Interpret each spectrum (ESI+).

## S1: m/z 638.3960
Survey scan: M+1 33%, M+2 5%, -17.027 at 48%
57.034 Th / 6 C3H5O+; 87.044 Th / 15 C4H7O2+; 89.060 Th / 100 C4H9O2+; 99.044 Th / 3; 101.060 Th / 10 C5H9O2+; 133.086 Th / 51 C6H13O3+; 145.086 Th / 7 C7H13O3+; 177.112 Th / 10 C8H17O4+
ID: Likely formula C27H56O15 ([M+NH4]+, ion C27H60NO15+). RT = 365 s Collision energy 40.
Candidates for C27H56O15 [M+NH4]+, with the chance of each: OCCOCCOCCOCCOCCOCCOCCOCCOCCOCCOCCOCOCCOCCO (0.11); OCCOCCOCCOCCOCCOCCOCC(O)COCCOCCOCCOCCOCCOCCO (in silico) (0.10); not listed (0.79)

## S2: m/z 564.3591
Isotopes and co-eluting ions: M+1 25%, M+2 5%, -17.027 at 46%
87.044 Th / 14 C4H7O2+; 89.060 Th / 100 C4H9O2+; 133.086 Th / 37 C6H13O3+; 177.112 Th / 6 C8H17O4+
ID: C24H50O13, [M+NH4]+: dodecaethylene glycol or an isomer (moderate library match). C(COCCO)OCCOCCOCCOCCOCCOCCOCCOCCOCCOCCO. RT = 373 s Collision energy 40.

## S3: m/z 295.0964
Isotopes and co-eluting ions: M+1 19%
55.018 Th / 10 C3H3O+; 55.055 Th / 12 C4H7+; 107.049 Th / 15 C7H7O+ loss of C11H8O3; 121.029 Th / 100 C7H5O2+ loss of C11H10O2; 145.065 Th / 15 C10H9O+ loss of C8H6O3; 165.070 Th / 15 C13H9+ loss of C5H6O4; 173.060 Th / 25 C11H9O2+ loss of C7H6O2; 178.078 Th / 9; 179.086 Th / 11 C14H11+ loss of C4H4O4; 183.081 Th / 10 C13H11O+ loss of C5H4O3; 211.075 Th / 88 C14H11O2+ loss of C4H4O2; 253.086 Th / 20 C16H13O3+ loss of C2H2O; 277.088 Th / 14 C18H13O3+ loss of H2O; 295.096 Th / 12 precursor
ID: The ion is C18H15O4+. RT = 376 s Collision energy 40.

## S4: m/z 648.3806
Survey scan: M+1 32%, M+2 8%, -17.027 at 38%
69.034 Th / 22 C4H5O+; 73.029 Th / 7 C3H5O2+; 81.034 Th / 5 C5H5O+; 83.049 Th / 16 C5H7O+; 87.044 Th / 48 C4H7O2+; 89.060 Th / 100 C4H9O2+; 99.044 Th / 39 C5H7O2+; 111.044 Th / 15 C6H7O2+; 125.060 Th / 8 C7H9O2+; 133.086 Th / 41 C6H13O3+; 137.060 Th / 5 C8H9O2+; 155.070 Th / 15 C8H11O3+; 173.082 Th / 5 C8H13O4+; 177.112 Th / 8 C8H17O4+
ID: Likely formula C28H54O15 ([M+NH4]+, ion C28H58NO15+). RT = 381 s Collision energy 40.
Candidates for C28H54O15 [M+NH4]+, with the chance of each: OCCOCCOCCOCCOCCOCCOC1COC2C(OCCOCCOCCOCCOCCO)COC12 (in silico) (0.14); not listed (0.86)

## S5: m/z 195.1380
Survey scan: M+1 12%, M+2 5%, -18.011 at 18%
55.018 Th / 16 C3H3O+ loss of C9H16O; 55.055 Th / 66 C4H7+ loss of C8H12O2; 67.054 Th / 24 C5H7+ loss of C7H12O2; 69.070 Th / 23 C5H9+ loss of C7H10O2; 79.055 Th / 35 C6H7+ loss of C6H12O2; 81.070 Th / 32 C6H9+ loss of C6H10O2; 91.054 Th / 46 C7H7+ loss of C5H12O2; 93.070 Th / 73 C7H9+ loss of C5H10O2; 95.049 Th / 18 C6H7O+ loss of C6H12O; 95.086 Th / 36 C7H11+ loss of C5H8O2; 105.070 Th / 23 C8H9+ loss of C4H10O2; 107.086 Th / 88 C8H11+ loss of C4H8O2; 121.102 Th / 16 C9H13+ loss of C3H6O2; 135.117 Th / 100 C10H15+ loss of C2H4O2
ID: Precursor ion composition C12H19O2+; no structure assigned. RT = 382 s Collision energy 40.

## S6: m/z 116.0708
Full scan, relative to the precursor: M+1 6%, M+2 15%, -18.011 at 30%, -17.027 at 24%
53.039 Th / 3; 55.018 Th / 10 C3H3O+ loss of C2H7NO; 56.050 Th / 3; 70.065 Th / 100 C4H8N+ loss of CH2O2; 98.060 Th / 5 C5H8NO+ loss of H2O; 116.071 Th / 12 precursor
ID: Likely formula C5H9NO2 ([M+H]+, ion C5H10NO2+). RT = 383 s Collision energy 40.
Candidates for C5H9NO2 [M+H]+, with the chance of each: Proline, O=C(O)C1CCCN1 (0.48); 4-iminopentanoic acid, CC(=N)CCC(=O)O (0.06); not listed (0.46)

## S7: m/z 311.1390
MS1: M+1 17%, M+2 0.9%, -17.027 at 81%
107.049 Th / 100 C7H7O+; 118.065 Th / 14 C8H8N+ loss of C10H11NO3; 144.081 Th / 6 C10H10N+ loss of C8H9NO3; 146.060 Th / 27 C9H8NO+ loss of C9H11NO2; 188.071 Th / 41 C11H10NO2+ loss of C7H9NO
ID: Likely formula C18H18N2O3 ([M+H]+, ion C18H19N2O3+). RT = 387 s Collision energy 40.
Candidates for C18H18N2O3 [M+H]+, with the chance of each: O=C(O)C(Cc1c[nH]c2ccccc12)NCc1ccc(O)cc1 (0.30); not listed (0.70)

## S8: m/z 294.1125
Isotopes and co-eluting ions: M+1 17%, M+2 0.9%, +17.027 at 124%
107.049 Th / 100 C7H7O+ loss of C11H9NO2; 118.065 Th / 20 C8H8N+ loss of C10H8O3; 144.081 Th / 7 C10H10N+ loss of C8H6O3; 146.060 Th / 29 C9H8NO+ loss of C9H8O2; 188.071 Th / 23 C11H10NO2+ loss of C7H6O
ID: Best ion formula, uncertain: C18H16NO3+. RT = 388 s Collision energy 40.

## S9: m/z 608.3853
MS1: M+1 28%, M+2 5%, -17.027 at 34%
87.044 Th / 16 C4H7O2+; 89.060 Th / 100 C4H9O2+; 133.086 Th / 47 C6H13O3+; 177.112 Th / 9 C8H17O4+
ID: Tentative: HO-PEG13-OH (C26H54O14, [M+NH4]+), C(CO)OCCOCCOCCOCCOCCOCCOCCOCCOCCOCCOCCOCCO, or a close isomer. RT = 389 s Collision energy 40.

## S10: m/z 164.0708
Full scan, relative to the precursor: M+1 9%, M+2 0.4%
51.023 Th / 6 C4H3+ loss of C5H7NO2; 53.039 Th / 5 C4H5+ loss of C5H5NO2; 65.039 Th / 6 C5H5+ loss of C4H5NO2; 77.039 Th / 8 C6H5+ loss of C3H5NO2; 79.055 Th / 3; 91.054 Th / 29 C7H7+ loss of C2H3NO2; 93.058 Th / 6; 93.070 Th / 8 C7H9+ loss of C2HNO2; 95.049 Th / 50 C6H7O+ loss of C3H3NO; 105.045 Th / 8; 108.081 Th / 5 C7H10N+ loss of C2O2; 126.055 Th / 3; 136.076 Th / 100 C8H10NO+ loss of CO; 164.071 Th / 11 precursor
ID: The ion is C9H10NO2+. RT = 391 s Collision energy 40.

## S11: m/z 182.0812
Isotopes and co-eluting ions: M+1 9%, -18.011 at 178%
53.039 Th / 3; 65.039 Th / 3 C5H5+ loss of C4H7NO3; 77.039 Th / 4; 79.054 Th / 3; 91.054 Th / 24 C7H7+ loss of C2H5NO3; 93.058 Th / 5; 93.070 Th / 8; 95.049 Th / 35 C6H7O+ loss of C3H5NO2; 105.045 Th / 6; 108.081 Th / 5 C7H10N+ loss of C2H2O3; 126.055 Th / 4; 136.076 Th / 100 C8H10NO+ loss of CH2O2; 164.071 Th / 38 C9H10NO2+ loss of H2O
ID: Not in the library, but it fragments like p-coumaric acid (O=C(O)C=Cc1ccc(O)cc1) offset by +17.0265 = +H3N. That gives C9H12NO3+. The scaffold is a hypothesis. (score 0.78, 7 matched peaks). RT = 392 s Collision energy 40.

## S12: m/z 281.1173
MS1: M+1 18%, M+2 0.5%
77.039 Th / 5 C6H5+; 79.055 Th / 9 C6H7+; 95.049 Th / 7; 105.070 Th / 5 C8H9+ loss of C10H8O3; 107.049 Th / 100 C7H7O+ loss of C11H10O2; 133.065 Th / 18 C9H9O+ loss of C9H8O2; 145.065 Th / 19 C10H9O+ loss of C8H8O2; 159.080 Th / 3 C11H11O+ loss of C7H6O2; 161.060 Th / 20 C10H9O2+ loss of C8H8O; 187.076 Th / 9
ID: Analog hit: Enterolactone | O=C1OCC(Cc2cccc(O)c2)C1Cc1cccc(O)c1 | [M+H]+ | delta -18.0106 | -H2O. Ion formula C18H17O3+. The scaffold is a hypothesis. RT = 393 s Collision energy 40.

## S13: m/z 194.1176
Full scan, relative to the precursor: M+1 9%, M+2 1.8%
55.055 Th / 100 C4H7+ loss of C7H9NO2; 67.054 Th / 10 C5H7+ loss of C6H9NO2; 69.070 Th / 13 C5H9+ loss of C6H7NO2; 79.054 Th / 11 C6H7+ loss of C5H9NO2; 91.054 Th / 8 C7H7+ loss of C4H9NO2; 93.070 Th / 9 C7H9+ loss of C4H7NO2; 96.081 Th / 11 C6H10N+ loss of C5H6O2; 97.101 Th / 14 C7H13+ loss of C4H3NO2; 98.060 Th / 11 C5H8NO+ loss of C6H8O; 124.112 Th / 14 C8H14N+ loss of C3H2O2; 138.128 Th / 32 C9H16N+ loss of C2O2; 152.107 Th / 11 C9H14NO+ loss of C2H2O; 166.123 Th / 17 C10H16NO+ loss of CO; 194.118 Th / 17 precursor
ID: The ion is C11H16NO2+. RT = 401 s Collision energy 40.

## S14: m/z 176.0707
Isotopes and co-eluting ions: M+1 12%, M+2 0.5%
95.049 Th / 7 C6H7O+ loss of C4H3NO; 103.054 Th / 19 C8H7+ loss of C2H3NO2; 130.065 Th / 100 C9H8N+ loss of CH2O2
ID: Likely formula C10H9NO2 ([M+H]+, ion C10H10NO2+). RT = 409 s Collision energy 40.
Candidates for C10H9NO2 [M+H]+, with the chance of each: Indole-3-acetic acid, O=C(O)Cc1c[nH]c2ccccc12 (0.23); 3,4-dihydroisoquinoline-1-carboxylic acid, O=C(O)C1=NCCc2ccccc21 (0.04); not listed (0.73)

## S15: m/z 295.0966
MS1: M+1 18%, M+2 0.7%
107.049 Th / 100 C7H7O+ loss of C11H8O3; 119.049 Th / 20 C8H7O+ loss of C10H8O3; 131.049 Th / 18 C9H7O+ loss of C9H8O3; 145.065 Th / 29 C10H9O+ loss of C8H6O3; 173.060 Th / 33 C11H9O2+ loss of C7H6O2; 178.078 Th / 23 C14H10+•; 179.086 Th / 38 C14H11+ loss of C4H4O4; 207.080 Th / 20 C15H11O+ loss of C3H4O3; 210.068 Th / 19 C14H10O2+•; 221.096 Th / 40 C16H13O+ loss of C2H2O3; 225.091 Th / 25 C15H13O2+ loss of C3H2O2; 249.091 Th / 23 C17H13O2+ loss of CH2O2; 267.102 Th / 24 C17H15O3+ loss of CO; 295.096 Th / 24 precursor
ID: The ion is C18H15O4+. RT = 411 s Collision energy 40.

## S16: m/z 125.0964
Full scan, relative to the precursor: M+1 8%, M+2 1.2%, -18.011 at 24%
53.039 Th / 8 C4H5+ loss of C4H8O; 55.018 Th / 14 C3H3O+ loss of C5H10; 55.054 Th / 100 C4H7+ loss of C4H6O; 67.054 Th / 11 C5H7+ loss of C3H6O; 69.070 Th / 10 C5H9+ loss of C3H4O; 79.054 Th / 28 C6H7+ loss of C2H6O; 81.053 Th / 5; 81.070 Th / 25 C6H9+ loss of C2H4O; 83.049 Th / 7 C5H7O+ loss of C3H6; 91.054 Th / 7 C7H7+ loss of CH6O; 95.049 Th / 4 C6H7O+ loss of C2H6; 97.101 Th / 11 C7H13+ loss of CO; 107.086 Th / 6 C8H11+ loss of H2O; 125.096 Th / 19 precursor
ID: Likely formula C8H12O ([M+H]+, ion C8H13O+). RT = 411 s Collision energy 40.

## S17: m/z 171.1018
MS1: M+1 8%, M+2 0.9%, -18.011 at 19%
55.018 Th / 7 C3H3O+ loss of C6H12O2; 55.054 Th / 100 C4H7+ loss of C5H8O3; 67.054 Th / 5 C5H7+ loss of C4H8O3; 69.070 Th / 5 C5H9+ loss of C4H6O3; 79.054 Th / 10 C6H7+ loss of C3H8O3; 81.070 Th / 8 C6H9+ loss of C3H6O3; 83.086 Th / 9 C6H11+ loss of C3H4O3; 97.101 Th / 11 C7H13+ loss of C2H2O3; 107.086 Th / 3
ID: Likely formula C9H14O3 ([M+H]+, ion C9H15O3+). RT = 411 s Collision energy 40.

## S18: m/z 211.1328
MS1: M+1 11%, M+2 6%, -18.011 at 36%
55.018 Th / 22 C3H3O+ loss of C9H16O2; 55.054 Th / 28 C4H7+ loss of C8H12O3; 67.054 Th / 45 C5H7+ loss of C7H12O3; 79.054 Th / 48 C6H7+ loss of C6H12O3; 81.070 Th / 100 C6H9+ loss of C6H10O3; 91.054 Th / 60 C7H7+ loss of C5H12O3; 93.070 Th / 19 C7H9+ loss of C5H10O3; 95.086 Th / 13 C7H11+ loss of C5H8O3; 97.065 Th / 13 C6H9O+ loss of C6H10O2; 105.070 Th / 44 C8H9+ loss of C4H10O3; 119.086 Th / 28 C9H11+ loss of C3H8O3; 123.117 Th / 13 C9H15+ loss of C3H4O3; 147.117 Th / 47 C11H15+ loss of CH2O2 + H2O; 157.101 Th / 15 C12H13+ loss of 3 H2O
ID: The ion is C12H19O3+. RT = 425 s Collision energy 40.

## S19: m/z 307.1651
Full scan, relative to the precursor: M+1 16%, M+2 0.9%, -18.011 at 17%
55.055 Th / 10 C4H7+; 67.054 Th / 25 C5H7+; 94.065 Th / 40 C6H8N+; 95.086 Th / 18 C7H11+; 97.065 Th / 34 C6H9O+; 108.045 Th / 60 C6H6NO+ loss of C10H17NO3; 122.060 Th / 100 C7H8NO+ loss of C9H15NO3; 136.076 Th / 25 C8H10NO+ loss of C8H13NO3; 138.092 Th / 52 C8H12NO+ loss of C8H11NO3; 140.107 Th / 24 C8H14NO+ loss of C8H9NO3; 150.055 Th / 47 C8H8NO2+ loss of C8H15NO2; 164.071 Th / 20 C9H10NO2+ loss of C7H13NO2; 174.092 Th / 22 C11H12NO+ loss of C5H11NO3; 202.123 Th / 13 C13H16NO+ loss of C3H7NO3
ID: Likely formula C16H22N2O4 ([M+H]+, ion C16H23N2O4+). RT = 454 s Collision energy 40.

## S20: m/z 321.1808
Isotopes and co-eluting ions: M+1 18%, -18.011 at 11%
55.055 Th / 53 C4H7+; 83.086 Th / 23 C6H11+; 108.081 Th / 100 C7H10N+; 122.097 Th / 3; 126.092 Th / 18 C7H12NO+ loss of C10H13NO3; 134.097 Th / 4; 136.076 Th / 33 C8H10NO+ loss of C9H15NO3; 150.092 Th / 53 C9H12NO+ loss of C8H13NO3; 168.102 Th / 37 C9H14NO2+ loss of C8H11NO2; 178.086 Th / 17 C10H12NO2+ loss of C7H13NO2; 196.097 Th / 5 C10H14NO3+ loss of C7H11NO
ID: Likely formula C17H24N2O4 ([M+H]+, ion C17H25N2O4+). RT = 478 s Collision energy 40.

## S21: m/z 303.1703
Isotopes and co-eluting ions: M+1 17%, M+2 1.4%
55.054 Th / 100 C4H7+; 83.086 Th / 31 C6H11+; 108.081 Th / 65 C7H10N+ loss of C10H13NO3; 126.092 Th / 30 C7H12NO+ loss of C10H11NO2; 134.097 Th / 5 C9H12N+ loss of C8H11NO3; 136.076 Th / 47 C8H10NO+ loss of C9H13NO2; 150.091 Th / 85 C9H12NO+ loss of C8H11NO2; 178.086 Th / 21 C10H12NO2+ loss of C7H11NO
ID: The ion is C17H23N2O3+. RT = 480 s Collision energy 40.

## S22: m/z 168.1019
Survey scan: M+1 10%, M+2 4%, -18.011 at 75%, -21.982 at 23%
55.018 Th / 10 C3H3O+ loss of C6H11NO; 67.054 Th / 3; 80.050 Th / 4; 81.045 Th / 5; 93.058 Th / 5; 94.066 Th / 4 C6H8N+ loss of C3H6O2; 95.061 Th / 7; 108.081 Th / 100 C7H10N+ loss of C2H4O2; 122.096 Th / 5 C8H12N+ loss of CH2O2; 150.091 Th / 6 C9H12NO+ loss of H2O; 168.102 Th / 7 precursor
ID: The ion is C9H14NO2+. Possibly an in-source product of S20. RT = 482 s Collision energy 40.

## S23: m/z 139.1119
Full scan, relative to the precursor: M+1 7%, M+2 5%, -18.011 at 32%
55.054 Th / 88 C4H7+ loss of C5H8O; 56.965 Th / 30; 67.054 Th / 32 C5H7+ loss of C4H8O; 69.070 Th / 100 C5H9+ loss of C4H6O; 79.055 Th / 34 C6H7+ loss of C3H8O; 81.045 Th / 14; 81.070 Th / 29 C6H9+ loss of C3H6O; 83.050 Th / 17 C5H7O+ loss of C4H8; 91.054 Th / 15 C7H7+ loss of C2H8O; 93.070 Th / 42 C7H9+ loss of C2H6O; 95.049 Th / 21 C6H7O+ loss of C3H8; 95.086 Th / 26 C7H11+ loss of C2H4O; 97.065 Th / 18 C6H9O+ loss of C3H6; 139.111 Th / 25 precursor
ID: The ion is C9H15O+. RT = 485 s Collision energy 40.

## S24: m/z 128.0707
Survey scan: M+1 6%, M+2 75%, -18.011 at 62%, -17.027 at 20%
53.039 Th / 11 C4H5+ loss of C2H5NO2; 54.034 Th / 10; 55.054 Th / 91 C4H7+ loss of C2H3NO2; 56.050 Th / 17 C3H6N+ loss of C3H4O2; 58.065 Th / 11; 67.042 Th / 14; 70.065 Th / 6 C4H8N+ loss of C2H2O2; 72.081 Th / 7; 82.065 Th / 100 C5H8N+ loss of CH2O2; 83.049 Th / 10; 86.060 Th / 9; 100.076 Th / 25; 110.060 Th / 13; 128.071 Th / 52 precursor
ID: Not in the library, but it fragments like N-Methylvaline (CNC(C(=O)O)C(C)C) offset by -4.0313 = -H4. Ion C6H10NO2+, neutral C6H9NO2. The link is tentative. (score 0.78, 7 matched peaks). RT = 486 s Collision energy 40.

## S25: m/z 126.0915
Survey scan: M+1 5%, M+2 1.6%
53.039 Th / 29 C4H5+ loss of C3H7NO; 55.054 Th / 63 C4H7+ loss of C3H5NO; 56.050 Th / 17 C3H6N+ loss of C4H6O; 56.965 Th / 14; 79.054 Th / 27 C6H7+ loss of CH5NO; 80.050 Th / 24 C5H6N+ loss of C2H6O; 81.070 Th / 38 C6H9+ loss of CH3NO; 84.960 Th / 16; 96.045 Th / 56 C5H6NO+ loss of C2H6; 97.052 Th / 34; 108.045 Th / 18; 108.081 Th / 18 C7H10N+ loss of H2O; 109.065 Th / 23 C7H9O+ loss of NH3; 126.091 Th / 100 precursor
ID: The ion is C7H12NO+. RT = 497 s Collision energy 40.

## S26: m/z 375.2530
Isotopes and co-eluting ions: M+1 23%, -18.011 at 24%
55.055 Th / 70 C4H7+; 81.070 Th / 43 C6H9+; 95.086 Th / 100 C7H11+; 105.070 Th / 43 C8H9+; 107.086 Th / 48 C8H11+; 109.101 Th / 52 C8H13+; 119.086 Th / 72 C9H11+; 133.101 Th / 51 C10H13+; 145.102 Th / 90 C11H13+; 157.101 Th / 58 C12H13+; 159.117 Th / 58 C12H15+; 161.132 Th / 58 C12H17+; 173.133 Th / 69 C13H17+; 187.148 Th / 42 C14H19+ loss of C7H17NaO4
ID: The ion is C21H36NaO4+. RT = 502 s Collision energy 40.

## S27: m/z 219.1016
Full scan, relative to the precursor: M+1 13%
91.054 Th / 45 C7H7+ loss of C6H8O3; 105.070 Th / 16 C8H9+ loss of C5H6O3; 107.049 Th / 47 C7H7O+ loss of C6H8O2; 115.054 Th / 23 C9H7+ loss of C4H8O3; 117.070 Th / 89 C9H9+ loss of C4H6O3; 129.070 Th / 15 C10H9+ loss of C3H6O3; 145.066 Th / 14 C10H9O+ loss of C3H6O2; 145.101 Th / 93 C11H13+ loss of C2H2O3; 153.070 Th / 21 C12H9+ loss of CH6O3; 155.086 Th / 80 C12H11+ loss of CH2O2 + H2O; 163.075 Th / 80 C10H11O2+ loss of C3H4O; 173.096 Th / 100 C12H13O+ loss of CH2O2; 191.107 Th / 24 C12H15O2+ loss of CO; 219.102 Th / 39 precursor
ID: The ion is C13H15O3+. RT = 504 s Collision energy 40.

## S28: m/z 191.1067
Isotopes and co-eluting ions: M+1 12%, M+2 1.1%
79.055 Th / 4; 91.054 Th / 38 C7H7+ loss of C5H8O2; 103.055 Th / 4; 105.070 Th / 8 C8H9+ loss of C4H6O2; 107.050 Th / 20 C7H7O+ loss of C5H8O; 115.054 Th / 19 C9H7+ loss of C3H8O2; 117.070 Th / 100 C9H9+ loss of C3H6O2; 118.078 Th / 8; 130.078 Th / 3; 145.101 Th / 49 C11H13+ loss of CH2O2; 163.076 Th / 11 C10H11O2+ loss of C2H4; 191.106 Th / 8 precursor
ID: The ion is C12H15O2+. May be an in-source fragment of S27. RT = 505 s Collision energy 40.

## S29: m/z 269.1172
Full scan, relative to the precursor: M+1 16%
79.054 Th / 9 C6H7+ loss of C11H10O3; 91.054 Th / 27 C7H7+ loss of C10H10O3; 93.070 Th / 7 C7H9+ loss of C10H8O3; 95.049 Th / 10 C6H7O+ loss of C11H10O2; 103.055 Th / 6 C8H7+ loss of C9H10O3; 105.070 Th / 13 C8H9+ loss of C9H8O3; 107.049 Th / 30 C7H7O+ loss of C10H10O2; 121.065 Th / 17 C8H9O+ loss of C9H8O2; 133.065 Th / 39 C9H9O+ loss of C8H8O2; 147.080 Th / 9 C10H11O+ loss of C7H6O2; 162.068 Th / 8; 175.075 Th / 100 C11H11O2+ loss of C6H6O; 251.107 Th / 8 C17H15O2+ loss of H2O; 269.118 Th / 8 precursor
ID: The ion is C17H17O3+. RT = 533 s Collision energy 40.
Candidates for C17H18O4 [M+H-H2O]+, with the chance of each: Diphenolic acid, CC(CCC(=O)O)(c1ccc(O)cc1)c1ccc(O)cc1 (0.30); not listed (0.70)

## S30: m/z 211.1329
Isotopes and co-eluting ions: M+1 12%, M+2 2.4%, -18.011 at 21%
55.018 Th / 26 C3H3O+ loss of C9H16O2; 55.055 Th / 31 C4H7+ loss of C8H12O3; 67.054 Th / 50 C5H7+ loss of C7H12O3; 69.070 Th / 16 C5H9+ loss of C7H10O3; 79.055 Th / 44 C6H7+ loss of C6H12O3; 81.070 Th / 100 C6H9+ loss of C6H10O3; 91.054 Th / 58 C7H7+ loss of C5H12O3; 93.070 Th / 19 C7H9+ loss of C5H10O3; 95.049 Th / 16 C6H7O+ loss of C6H12O2; 95.086 Th / 14 C7H11+ loss of C5H8O3; 105.070 Th / 47 C8H9+ loss of C4H10O3; 119.086 Th / 27 C9H11+ loss of C3H8O3; 121.101 Th / 16 C9H13+ loss of C3H6O3; 147.117 Th / 40 C11H15+ loss of CH2O2 + H2O
ID: The ion is C12H19O3+. RT = 540 s Collision energy 40.

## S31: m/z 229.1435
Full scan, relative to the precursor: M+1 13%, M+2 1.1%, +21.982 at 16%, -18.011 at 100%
55.018 Th / 18 C3H3O+ loss of C9H18O3; 55.055 Th / 22 C4H7+ loss of C8H14O4; 67.055 Th / 42 C5H7+ loss of C7H14O4; 69.070 Th / 16 C5H9+ loss of C7H12O4; 79.055 Th / 39 C6H7+ loss of C6H14O4; 81.070 Th / 100 C6H9+ loss of C6H12O4; 91.054 Th / 49 C7H7+ loss of C5H14O4; 93.070 Th / 19 C7H9+ loss of C5H12O4; 97.065 Th / 13 C6H9O+ loss of C6H12O3; 105.070 Th / 40 C8H9+ loss of C4H12O4; 119.086 Th / 27 C9H11+ loss of C3H10O4; 123.117 Th / 14 C9H15+ loss of C3H6O4; 147.117 Th / 60 C11H15+ loss of CH6O4; 165.128 Th / 21 C11H17O+ loss of CH2O2 + H2O
ID: [M+H]+ of FA 12:2;O2, C12H20O4; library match, given at the level the spectrum supports. RT = 540 s Collision energy 40.

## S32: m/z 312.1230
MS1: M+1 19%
107.049 Th / 100 C7H7O+; 118.065 Th / 17 C8H8N+ loss of C10H10O4; 130.065 Th / 8 C9H8N+ loss of C9H10O4; 132.081 Th / 3; 146.060 Th / 7 C9H8NO+ loss of C9H10O3; 160.076 Th / 8 C10H10NO+ loss of C8H8O3; 170.061 Th / 3; 188.071 Th / 6 C11H10NO2+ loss of C7H8O2; 206.081 Th / 10 C11H12NO3+ loss of C7H6O
ID: The ion is C18H18NO4+. Class: Indoles and derivatives. RT = 546 s Collision energy 40.

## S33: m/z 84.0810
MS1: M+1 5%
55.055 Th / 7 C4H7+ loss of CH3N; 56.050 Th / 86 C3H6N+ loss of C2H4; 64.079 Th / 6; 69.057 Th / 7; 84.081 Th / 100 precursor
ID: The ion is C5H10N+. RT = 552 s Collision energy 40.

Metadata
Source: Homo sapiens
MS platform: Thermo Fusion Tribrid Orbitrap
Material: feces
Extract: 80% methanol with 0.1% formic acid
Run details: treatment: defined diet; chromatography: Reversed phase; BEH C18 column (2.1 × 100 mm, 1.7 µm particle size; )
Dataset: Global profiling for human feces
